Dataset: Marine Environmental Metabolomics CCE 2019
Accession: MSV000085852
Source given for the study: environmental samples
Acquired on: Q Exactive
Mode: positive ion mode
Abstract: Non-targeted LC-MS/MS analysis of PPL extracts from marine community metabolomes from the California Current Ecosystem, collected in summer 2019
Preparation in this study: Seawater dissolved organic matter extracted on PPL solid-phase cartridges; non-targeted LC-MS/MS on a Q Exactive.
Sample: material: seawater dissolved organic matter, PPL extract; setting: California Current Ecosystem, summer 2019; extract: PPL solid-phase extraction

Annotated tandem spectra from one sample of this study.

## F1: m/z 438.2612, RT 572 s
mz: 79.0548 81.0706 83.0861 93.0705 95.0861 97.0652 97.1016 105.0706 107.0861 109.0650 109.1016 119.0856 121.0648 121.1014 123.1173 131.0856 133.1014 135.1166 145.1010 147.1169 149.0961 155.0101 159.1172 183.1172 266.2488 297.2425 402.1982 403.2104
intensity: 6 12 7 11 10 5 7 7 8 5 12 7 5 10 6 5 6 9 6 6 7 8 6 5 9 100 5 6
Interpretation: LPE 15:1, C20H40NO7P, [M+H]+; lysophosphatidylethanolamine by its class-specific fragments.
Peaks: 297.2425: C18H33O3+ | 266.2488: C17H32NO+ | 183.1172: C14H15+ | 159.1172: C12H15+ | 155.0101: C3H8O5P+ | 149.0961: C10H13O+ | 147.1169: C11H15+ | 135.1166: C10H15+ | 131.0856: C10H11+ | 123.1173: C9H15+ | 121.0648: C8H9O+ | 119.0856: C9H11+ | 109.1016: C8H13+ | 109.0650: C7H9O+ | 107.0861: C8H11+ | 105.0706: C8H9+ | 97.1016: C7H13+ | 97.0652: C6H9O+ | 95.0861: C7H11+ | 93.0705: C7H9+ | 83.0861: C6H11+ | 81.0706: C6H9+ | 79.0548: C6H7+

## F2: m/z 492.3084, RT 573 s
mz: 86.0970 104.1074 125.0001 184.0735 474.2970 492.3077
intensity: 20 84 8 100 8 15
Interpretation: Lipid: LPC 16:2 (C24H46NO7P, [M+H]+).
Peaks: 492.3077: precursor | 184.0735: C5H15NO4P+ | 125.0001: C2H6O4P+ | 104.1074: C5H14NO+ | 86.0970: C5H12N+

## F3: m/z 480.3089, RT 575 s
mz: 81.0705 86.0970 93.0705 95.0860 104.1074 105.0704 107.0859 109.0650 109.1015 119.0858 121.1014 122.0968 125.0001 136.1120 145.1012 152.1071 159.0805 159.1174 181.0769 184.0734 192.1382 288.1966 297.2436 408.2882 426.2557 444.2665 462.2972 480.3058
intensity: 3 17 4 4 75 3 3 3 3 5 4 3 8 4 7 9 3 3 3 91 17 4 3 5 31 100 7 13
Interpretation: lysophosphatidylcholine; LPC 15:1; C23H46NO7P; [M+H]+.
Peaks: 480.3058: precursor | 444.2665: C23H41O6P+• | 426.2557: C23H39O5P+• | 408.2882: C20H43NO5P+ loss of C3H4O2 | 192.1382: C12H18NO+ | 184.0734: C5H15NO4P+ | 152.1071: C9H14NO+ | 136.1120: C9H14N+ | 125.0001: C2H6O4P+ | 119.0858: C9H11+ | 104.1074: C5H14NO+ | 86.0970: C5H12N+
